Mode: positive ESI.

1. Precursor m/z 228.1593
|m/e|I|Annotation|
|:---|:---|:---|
|70.065|5.8|C4H8N+|
|82.065|9.4|C5H8N+|
|86.096|22.3|C5H12N+|
|116.071|36.3|C5H10NO2+|
|128.071|100.0|C6H10NO2+|
|129.074|2.9||
|182.154|5.0|C11H20NO+|
|210.113|2.6||
|228.159|13.7|C12H22NO3+ (precursor)|
Annotation?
Likely formula C12H21NO3 ([M+H]+, ion C12H22NO3+). Likely class: Carboxylic acids and derivatives. tR 1.2 min.

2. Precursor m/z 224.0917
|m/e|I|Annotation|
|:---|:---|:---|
|56.965|10.2||
|91.054|8.5|C7H7+|
|107.085|10.8|C8H11+|
|132.081|9.5|C9H10N+|
|160.076|15.8|C10H10NO+|
|177.102|33.6||
|178.086|25.4|C10H12NO2+|
|179.118|8.2||
|196.097|96.7|C10H14NO3+|
|224.092|100.0|C11H14NO4+ (precursor)|
Which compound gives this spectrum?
Ion formula C11H14NO4+; adduct and structure open. tR 1.7 min.

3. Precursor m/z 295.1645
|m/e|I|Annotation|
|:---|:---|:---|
|55.055|6.2||
|72.081|5.6|C4H10N+|
|84.081|7.0|C5H10N+|
|86.097|13.0|C5H12N+|
|101.060|8.9||
|119.050|5.7|C8H7O+|
|120.081|6.7|C8H10N+|
|136.076|99.6|C8H10NO+|
|195.113|17.8||
|295.165|100.0|C15H23N2O4+ (precursor)|
What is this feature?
Formula C15H22N2O4, ion [M+H]+. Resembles H-Tyr-Leu-OH (CC(C)CC(NC(=O)C(N)Cc1ccc(O)cc1)C(=O)O) but not peak for peak; possibly an isomer. The isomer H-Tyr-Ile-OH (CCC(C)C(NC(=O)C(N)Cc1ccc(O)cc1)C(=O)O) fits about as well. Compound class: Carboxylic acids and derivatives. tR 1.8 min.

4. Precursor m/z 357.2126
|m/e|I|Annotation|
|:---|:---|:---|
|70.065|77.1|C4H8N+|
|74.097|44.3|C4H12N+|
|86.097|18.1|C5H12N+|
|89.060|20.2|C4H9O2+|
|103.039|13.6|C4H7O3+|
|113.071|17.0|C5H9N2O+|
|133.086|13.1||
|143.118|14.5|C7H15N2O+|
|185.056|31.1|C7H9N2O4+|
|187.108|100.0|C8H15N2O3+|
Best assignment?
Likely formula C16H28N4O5 ([M+H]+, ion C16H29N4O5+). tR 1.2 min.

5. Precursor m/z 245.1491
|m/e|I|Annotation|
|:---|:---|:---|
|70.065|19.5|C4H8N+|
|84.081|11.2|C5H10N+|
|100.076|10.5|C5H10NO+|
|114.055|5.3|C5H8NO2+|
|116.071|11.2|C5H10NO2+|
|132.102|5.3|C6H14NO2+|
|138.091|6.0|C8H12NO+|
|166.061|6.1||
|227.103|7.2||
|245.149|100.0|C11H21N2O4+ (precursor)|
Identity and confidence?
Ion formula C11H21N2O4+; adduct and structure open. tR 0.3 min.

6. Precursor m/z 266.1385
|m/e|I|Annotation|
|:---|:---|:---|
|55.055|7.3|C4H7+|
|72.081|100.0|C4H10N+|
|84.081|6.7|C5H10N+|
|86.097|8.7|C5H12N+|
|107.049|6.1|C7H7O+|
|120.081|18.2|C8H10N+|
|130.086|11.2|C6H12NO2+|
|166.086|15.9|C9H12NO2+|
|220.133|18.6|C13H18NO2+|
|266.137|8.9|C14H20NO4+ (precursor)|
Annotation?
Ion formula C14H20NO4+; adduct and structure open. Likely class: Carboxylic acids and derivatives. tR 1.9 min.

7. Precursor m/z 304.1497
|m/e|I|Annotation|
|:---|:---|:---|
|72.081|49.2|C4H10N+|
|86.096|100.0|C5H12N+|
|118.086|29.7|C5H12NO2+|
|129.102|17.5|C6H13N2O+|
|141.066|26.7|C6H9N2O2+|
|143.118|39.4|C7H15N2O+|
|157.134|62.6|C8H17N2O+|
|159.077|21.5|C6H11N2O3+|
|189.007|23.4||
|276.075|17.9||
Identity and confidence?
Likely formula C12H21N3O6 ([M+H]+, ion C12H22N3O6+). tR 0.5 min.

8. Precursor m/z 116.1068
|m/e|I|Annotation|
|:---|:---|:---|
|56.965|27.1||
|57.070|36.5|C4H9+|
|60.045|100.0|C2H6NO+|
|69.070|9.5|C5H9+|
|70.065|52.4|C4H8N+|
|71.049|3.4||
|84.015|4.8||
|87.044|4.3||
|87.055|3.8||
|116.107|57.1|C6H14NO+ (precursor)|
Which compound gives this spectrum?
Ion formula C6H14NO+; adduct and structure open. Likely class: Carboxylic acids and derivatives. tR 1.2 min.

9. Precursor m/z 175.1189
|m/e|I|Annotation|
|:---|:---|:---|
|60.056|65.6||
|70.065|100.0|C4H8N+|
|72.081|20.9|C4H10N+|
|103.024|24.6||
|114.055|39.3|C5H8NO2+|
|116.071|69.8|C5H10NO2+|
|130.097|28.9|C5H12N3O+|
|147.050|40.6||
|158.092|20.6|C6H12N3O2+|
|175.119|77.8|C6H15N4O2+ (precursor)|
What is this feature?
Likely formula C6H14N4O2 ([M+H]+, ion C6H15N4O2+). tR 0.3 min.
Ranked candidates for C6H14N4O2 [M+H]+: 0.17 Arginine, NC(N)=NCCCC(N)C(=O)O; 0.83 something else

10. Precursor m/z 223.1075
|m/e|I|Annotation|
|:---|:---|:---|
|90.055|16.1|C3H8NO2+|
|92.059|7.4||
|103.039|20.2|C4H7O3+|
|120.081|100.0|C8H10N+|
|132.081|9.5|C9H10N+|
|162.055|43.7|C9H8NO2+|
|164.071|10.6|C9H10NO2+|
|178.086|18.8|C10H12NO2+|
|205.097|11.2|C11H13N2O2+|
|223.108|40.9|C11H15N2O3+ (precursor)|
Which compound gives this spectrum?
Likely formula C11H14N2O3 ([M+H]+, ion C11H15N2O3+). tR 0.5 min.
Ranked candidates for C11H14N2O3 [M+H]+: 0.27 Glycyl-phenylalanine, NCC(=O)NC(Cc1ccccc1)C(=O)O; 0.73 something else

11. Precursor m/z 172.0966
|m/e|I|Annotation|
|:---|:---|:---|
|56.965|17.8||
|74.024|62.5|C2H4NO2+|
|84.081|35.5|C5H10N+|
|86.096|43.3|C5H12N+|
|100.076|25.1|C5H10NO+|
|125.006|24.0||
|126.091|67.1|C7H12NO+|
|130.086|100.0|C6H12NO2+|
|154.086|35.7|C8H12NO2+|
|172.097|39.5|C8H14NO3+ (precursor)|
Identity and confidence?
Likely formula C8H13NO3 ([M+H]+, ion C8H14NO3+). tR 0.5 min.

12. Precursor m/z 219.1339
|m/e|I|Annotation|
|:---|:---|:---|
|60.045|100.0|C2H6NO+|
|86.097|66.5|C5H12N+|
|87.055|7.5|C3H7N2O+|
|132.102|81.6|C6H14NO2+|
|139.051|9.1||
|146.060|6.0||
|173.128|50.9|C8H17N2O2+|
|191.059|6.8||
|201.124|5.9|C9H17N2O3+|
|219.134|12.5|C9H19N2O4+ (precursor)|
What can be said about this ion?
Serylleucine, C9H18N2O4, [M+H]+, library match (level 2). SMILES CC(C)CC(NC(=O)C(N)CO)C(=O)O Alternative with the same formula: Ser-Ile (CCC(C)C(NC(=O)C(N)CO)C(=O)O). tR 0.6 min.

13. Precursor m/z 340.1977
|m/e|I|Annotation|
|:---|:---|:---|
|73.029|7.3|C3H5O2+|
|87.044|8.7|C4H7O2+|
|89.060|27.4|C4H9O2+|
|95.049|9.3|C6H7O+|
|101.060|6.8|C5H9O2+|
|102.055|100.0|C4H8NO2+|
|110.071|9.6||
|133.086|16.1||
|213.123|6.5||
|340.194|19.8|C14H30NO8+ (precursor)|
Annotation?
Likely formula C14H29NO8 ([M+H]+, ion C14H30NO8+). Likely class: Carboxylic acids and derivatives. tR 1.9 min.
Ranked candidates for C14H29NO8 [M+H]+: 0.30 NC(=O)COCCOCCOCCOCCOCCOCCO; 0.18 CNC(=O)OCCOCCOCCOCCOCCOCCO; 0.17 NCC(=O)OCCOCCOCCOCCOCCOCCO; 0.35 something else

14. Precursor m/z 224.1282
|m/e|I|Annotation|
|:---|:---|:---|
|56.965|12.5||
|120.081|94.5|C8H10N+|
|121.028|11.3|C7H5O2+|
|121.084|15.0||
|139.052|18.2||
|160.112|39.4|C11H14N+|
|165.055|100.0|C9H9O3+|
|178.123|43.4|C11H16NO+|
|206.080|10.5||
|224.125|31.3||
Which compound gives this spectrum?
Ion formula C12H18NO3+; adduct and structure open. tR 0.6 min.

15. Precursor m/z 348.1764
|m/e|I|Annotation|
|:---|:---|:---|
|72.081|40.2|C4H10N+|
|84.081|31.7|C5H10N+|
|86.096|100.0|C5H12N+|
|118.086|34.4|C5H12NO2+|
|129.102|43.9|C6H13N2O+|
|140.070|31.6|C7H10NO2+|
|173.128|73.3|C8H17N2O2+|
|201.123|38.6|C9H17N2O3+|
|203.102|39.7|C8H15N2O4+|
|231.097|28.0|C9H15N2O5+|
Best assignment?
Likely formula C14H25N3O7 ([M+H]+, ion C14H26N3O7+). tR 0.5 min.

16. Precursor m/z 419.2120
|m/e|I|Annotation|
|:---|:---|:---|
|72.081|72.4|C4H10N+|
|74.060|53.1|C3H8NO+|
|86.096|100.0|C5H12N+|
|102.055|37.1|C4H8NO2+|
|132.102|67.9|C6H14NO2+|
|159.076|34.7|C6H11N2O3+|
|173.129|40.7|C8H17N2O2+|
|217.082|40.4|C8H13N2O5+|
|233.150|30.0|C10H21N2O4+|
|288.117|33.3||
What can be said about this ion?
Likely formula C17H30N4O8 ([M+H]+, ion C17H31N4O8+). tR 1.1 min.

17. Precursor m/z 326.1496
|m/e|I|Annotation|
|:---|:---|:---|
|70.065|2.7||
|87.044|2.4||
|89.060|13.1||
|101.060|2.0||
|133.086|7.3||
|178.110|100.0|C10H14N2O+•|
|179.115|6.1||
|207.113|5.8|C11H15N2O2+|
|220.119|2.7||
Identity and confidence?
Best ion formula, uncertain: C18H20N3O3+. tR 1.9 min.

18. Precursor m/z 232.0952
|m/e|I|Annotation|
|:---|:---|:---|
|55.055|4.8|C4H7+|
|72.081|100.0|C4H10N+|
|73.084|7.9||
|84.960|4.6||
|86.097|36.7|C5H12N+|
|87.100|4.2||
|94.041|3.7||
|132.102|7.5||
|186.091|6.1||
|232.096|12.2|C11H15NNaO3+ (precursor)|
Best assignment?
Ion formula C11H15NNaO3+; adduct and structure open. Another ion of the same compound would help confirm this. tR 1.0 min.

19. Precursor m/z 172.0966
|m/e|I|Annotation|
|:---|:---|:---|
|56.965|13.8||
|70.065|21.8|C4H8N+|
|75.044|49.3|C3H7O2+|
|84.960|16.6||
|98.096|49.7|C6H12N+|
|126.091|100.0|C7H12NO+|
|144.102|13.1|C7H14NO2+|
|149.042|9.8||
|150.006|13.5||
|172.097|25.3|C8H14NO3+ (precursor)|
Which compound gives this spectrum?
Likely formula C8H13NO3 ([M+H]+, ion C8H14NO3+). Likely class: Carboxylic acids and derivatives. tR 1.2 min.

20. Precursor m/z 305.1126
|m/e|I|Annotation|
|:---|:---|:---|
|172.076|42.0|C11H10NO+|
|200.071|9.8|C12H10NO2+|
|200.107|100.0|C13H14NO+|
|201.110|7.7||
|217.134|63.5|C13H17N2O+|
|226.086|19.8|C14H12NO2+|
|261.123|14.1|C14H17N2O3+|
|269.092|12.9|C15H13N2O3+|
|270.076|35.3|C15H12NO4+|
|305.113|21.9|C15H17N2O5+ (precursor)|
What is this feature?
Ion formula C15H17N2O5+; adduct and structure open. tR 1.9 min.

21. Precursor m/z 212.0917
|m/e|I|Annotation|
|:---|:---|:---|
|86.060|24.9|C4H8NO+|
|99.080|17.1|C6H11O+|
|100.076|18.7|C5H10NO+|
|114.066|22.3||
|138.091|100.0|C8H12NO+|
|139.052|23.5||
|166.086|57.7|C9H12NO2+|
|184.097|67.5|C9H14NO3+|
|189.044|15.9||
|212.090|17.2|C10H14NO4+ (precursor)|
Annotation?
Ion formula C10H14NO4+; adduct and structure open. Likely class: Carboxylic acids and derivatives. tR 0.7 min.

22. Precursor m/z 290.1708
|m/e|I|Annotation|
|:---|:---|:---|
|85.028|26.8|C4H5O2+|
|86.096|85.7|C5H12N+|
|133.017|45.4||
|143.118|80.8|C7H15N2O+|
|151.028|25.9||
|173.129|100.0|C8H17N2O2+|
|177.043|75.9||
|201.123|16.6|C9H17N2O3+|
|221.070|50.0||
|247.085|23.3||
What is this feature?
Likely formula C12H23N3O5 ([M+H]+, ion C12H24N3O5+). tR 0.6 min.

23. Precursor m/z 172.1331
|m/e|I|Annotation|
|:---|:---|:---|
|56.965|22.1||
|84.960|21.1||
|91.054|100.0|C7H7+|
|112.112|27.7|C7H14N+|
|126.091|14.3|C7H12NO+|
|142.018|12.6||
|150.006|14.1||
|154.123|19.9|C9H16NO+|
|160.028|12.1||
|172.133|43.5|C9H18NO2+ (precursor)|
Best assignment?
Ion formula C9H18NO2+; adduct and structure open. tR 1.4 min.

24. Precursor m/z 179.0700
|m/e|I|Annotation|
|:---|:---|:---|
|56.965|5.4||
|84.960|4.2||
|95.049|17.4|C6H7O+|
|107.049|100.0|C7H7O+|
|110.060|4.0||
|123.044|66.8|C7H7O2+|
|151.039|9.5|C8H7O3+|
|151.075|12.2|C9H11O2+|
|152.070|12.9||
|174.985|25.3||
What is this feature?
Ion formula C10H11O3+; adduct and structure open. tR 0.7 min.
Ranked candidates for C10H12O4 [M+H-H2O]+: 0.11 ethyl 2-hydroxy-2-(4-hydroxyphenyl)acetate, CCOC(=O)C(O)c1ccc(O)cc1; 0.89 something else

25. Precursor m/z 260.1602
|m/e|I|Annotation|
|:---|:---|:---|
|83.060|29.2|C4H7N2+|
|84.044|31.7|C4H6NO+|
|84.081|24.5|C5H10N+|
|86.096|100.0|C5H12N+|
|130.086|26.3|C6H12NO2+|
|143.118|36.9|C7H15N2O+|
|197.128|51.9|C10H17N2O2+|
|214.143|30.1||
|242.151|59.4|C11H20N3O3+|
|243.133|23.5|C11H19N2O4+|
Annotation?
Likely formula C11H21N3O4 ([M+H]+, ion C11H22N3O4+). Likely class: Carboxylic acids and derivatives. tR 0.5 min.
Ranked candidates for C11H21N3O4 [M+H]+: 0.07 Gln-Ile, CCC(C)C(NC(=O)C(N)CCC(N)=O)C(=O)O; 0.06 Gln-Leu, CC(C)CC(NC(=O)C(N)CCC(N)=O)C(=O)O; 0.87 something else

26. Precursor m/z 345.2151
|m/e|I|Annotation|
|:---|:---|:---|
|72.081|26.2|C4H10N+|
|84.081|14.1|C5H10N+|
|86.097|97.3|C5H12N+|
|87.044|20.2|C4H7O2+|
|89.060|100.0|C4H9O2+|
|129.102|29.1|C6H13N2O+|
|133.086|72.2||
|200.139|37.4|C9H18N3O2+|
|232.929|20.2||
|327.202|22.4|C15H27N4O4+|
Best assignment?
Likely formula C15H28N4O5 ([M+H]+, ion C15H29N4O5+). tR 1.8 min.

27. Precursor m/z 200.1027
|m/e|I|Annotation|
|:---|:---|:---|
|70.065|7.4|C4H8N+|
|87.044|15.6|C4H7O2+|
|114.055|100.0|C5H8NO2+|
|128.071|44.4|C6H10NO2+|
|137.107|11.6||
|154.097|50.9|C7H12N3O+|
|154.123|9.7||
|172.028|6.7||
|182.092|46.1|C8H12N3O2+|
|200.103|59.0|C8H14N3O3+ (precursor)|
Which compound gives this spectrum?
Likely formula C8H13N3O3 ([M+H]+, ion C8H14N3O3+). tR 0.4 min.

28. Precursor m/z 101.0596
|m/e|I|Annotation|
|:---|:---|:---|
|55.055|100.0|C4H7+|
|56.050|54.7||
|56.965|14.9||
|59.050|31.1|C3H7O+|
|72.081|8.5||
|82.011|15.8||
|83.034|6.5||
|83.049|19.7|C5H7O+|
|84.081|9.1||
|101.060|37.9|C5H9O2+ (precursor)|
What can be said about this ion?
Likely formula C5H8O2 ([M+H]+, ion C5H9O2+). tR 0.3 min.
Ranked candidates for C5H8O2 [M+H]+: 0.24 5-valerolactone, O=C1CCCCO1; 0.05 4-pentenoic acid, C=CCCC(=O)O; 0.05 Gamma-Valerolactone, CC1CCC(=O)O1; 0.03 Glutaraldehyde, O=CCCCC=O; 0.63 something else

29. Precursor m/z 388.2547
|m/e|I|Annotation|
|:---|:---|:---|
|70.065|20.3||
|72.081|14.5||
|86.097|11.7||
|87.044|14.9|C4H7O2+|
|89.060|100.0|C4H9O2+|
|129.102|12.5||
|133.086|62.1||
|177.113|14.0|C8H17O4+|
|229.155|11.9||
|371.228|16.4|C16H35O9+|
Annotation?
Ion formula C16H38NO9+; adduct and structure open. Likely class: Organooxygen compounds. tR 1.7 min.

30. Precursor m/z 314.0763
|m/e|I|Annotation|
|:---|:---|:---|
|89.060|7.0||
|103.039|8.8||
|133.086|3.7||
|149.060|5.4|C9H9O2+|
|225.066|6.6|C13H9N2O2+|
|252.077|100.0|C14H10N3O2+|
|253.080|9.0||
|278.055|8.8|C15H8N3O3+|
|296.066|28.0|C15H10N3O4+|
|314.076|28.9|C15H12N3O5+ (precursor)|
What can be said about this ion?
Likely formula C15H11N3O5 ([M+H]+, ion C15H12N3O5+). tR 1.8 min.

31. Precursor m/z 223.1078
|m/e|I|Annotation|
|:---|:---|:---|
|73.029|5.9||
|84.081|5.5|C5H10N+|
|120.081|100.0|C8H10N+|
|136.076|7.5||
|166.086|58.2|C9H12NO2+|
|176.981|8.3||
|177.102|30.7|C10H13N2O+|
|199.997|8.3||
|205.097|65.5|C11H13N2O2+|
|223.110|6.9|C11H15N2O3+ (precursor)|
Best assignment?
Tentative: Glycyl-L-phenylalanine (C11H14N2O3, [M+H]+), NCC(=O)NC(Cc1ccccc1)C(=O)O, or a close isomer. tR 1.0 min.

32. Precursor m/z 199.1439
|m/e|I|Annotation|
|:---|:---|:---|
|70.065|2.7||
|72.081|2.4||
|100.076|100.0|C5H10NO+|
|114.055|19.7|C5H8NO2+|
|137.107|2.8||
|153.102|3.5||
|163.087|4.6||
|181.097|5.0||
|181.133|12.4|C10H17N2O+|
|199.144|20.9|C10H19N2O2+ (precursor)|
Annotation?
Ion formula C10H19N2O2+; adduct and structure open. tR 0.5 min.

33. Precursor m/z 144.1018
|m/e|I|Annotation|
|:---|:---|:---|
|70.065|100.0|C4H8N+|
|84.081|6.2|C5H10N+|
|84.960|43.3||
|98.060|15.6|C5H8NO+|
|98.096|19.0|C6H12N+|
|99.044|16.5|C5H7O2+|
|102.970|7.2||
|110.018|9.4||
|128.107|11.4||
|144.102|46.7|C7H14NO2+ (precursor)|
What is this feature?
Ion formula C7H14NO2+; adduct and structure open. tR 0.4 min.

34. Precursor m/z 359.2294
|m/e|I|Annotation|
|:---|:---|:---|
|70.065|46.1|C4H8N+|
|72.081|69.8|C4H10N+|
|86.097|100.0|C5H12N+|
|87.044|77.5|C4H7O2+|
|89.060|69.6|C4H9O2+|
|118.086|65.6|C5H12NO2+|
|129.055|48.5|C6H9O3+|
|133.086|38.4||
|196.144|43.9|C10H18N3O+|
|197.128|58.0|C10H17N2O2+|
Annotation?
Likely formula C16H30N4O5 ([M+H]+, ion C16H31N4O5+). tR 1.9 min.

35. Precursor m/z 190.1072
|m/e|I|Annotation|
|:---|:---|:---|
|72.081|50.7|C4H10N+|
|84.081|15.6|C5H10N+|
|86.096|44.6|C5H12N+|
|88.039|13.9|C3H6NO2+|
|118.086|56.3|C5H12NO2+|
|130.086|64.1|C6H12NO2+|
|143.118|14.0||
|144.102|100.0|C7H14NO2+|
|144.138|14.8||
|190.107|9.7|C8H16NO4+ (precursor)|
Best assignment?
Ion formula C8H16NO4+; adduct and structure open. Likely class: Carboxylic acids and derivatives. tR 0.4 min.

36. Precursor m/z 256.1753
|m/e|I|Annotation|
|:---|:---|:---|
|62.060|3.2||
|86.060|64.9||
|89.060|100.0|C4H9O2+|
|110.071|3.5||
|133.086|57.2||
|151.097|5.0|C6H15O4+|
|177.112|6.8|C8H17O4+|
|195.124|4.1|C8H19O5+|
|212.074|3.7||
|239.149|45.3|C10H23O6+|
Best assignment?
Ion formula C10H26NO6+; adduct and structure open. Likely class: Organooxygen compounds. tR 0.6 min.

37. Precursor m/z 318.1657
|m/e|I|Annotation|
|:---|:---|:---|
|72.081|81.2|C4H10N+|
|84.081|18.3|C5H10N+|
|86.096|100.0|C5H12N+|
|102.055|19.9|C4H8NO2+|
|118.086|23.7|C5H12NO2+|
|130.050|16.9|C5H8NO3+|
|143.118|33.1|C7H15N2O+|
|157.134|18.4|C8H17N2O+|
|171.149|20.6|C9H19N2O+|
|173.092|21.7|C7H13N2O3+|
Which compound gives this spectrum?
Likely formula C13H23N3O6 ([M+H]+, ion C13H24N3O6+). tR 0.5 min.
Ranked candidates for C13H23N3O6 [M+H]+: 0.09 Ala-Val-Glu, CC(N)C(=O)NC(C(=O)NC(CCC(=O)O)C(=O)O)C(C)C; 0.07 Val-Ala-Glu, CC(NC(=O)C(N)C(C)C)C(=O)NC(CCC(=O)O)C(=O)O; 0.03 Gly-Ile-Glu, CCC(C)C(NC(=O)CN)C(=O)NC(CCC(=O)O)C(=O)O; 0.81 something else

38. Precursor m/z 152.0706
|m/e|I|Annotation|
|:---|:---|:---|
|56.965|2.3||
|89.060|2.0||
|107.049|10.2|C7H7O+|
|110.060|96.8|C6H8NO+|
|111.044|2.7||
|111.063|3.9||
|134.060|2.9||
|152.071|100.0|C8H10NO2+ (precursor)|
Annotation?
Ion formula C8H10NO2+; adduct and structure open. tR 0.6 min.

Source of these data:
Source: Homo sapiens
MS platform: Q Exactive
Study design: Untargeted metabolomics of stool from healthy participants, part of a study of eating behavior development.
Clinical group: healthy
Extract: ethanol-water (9:1)
Method: C18 RP-UHPLC, Q Exactive, positive mode
Material: stool
Title: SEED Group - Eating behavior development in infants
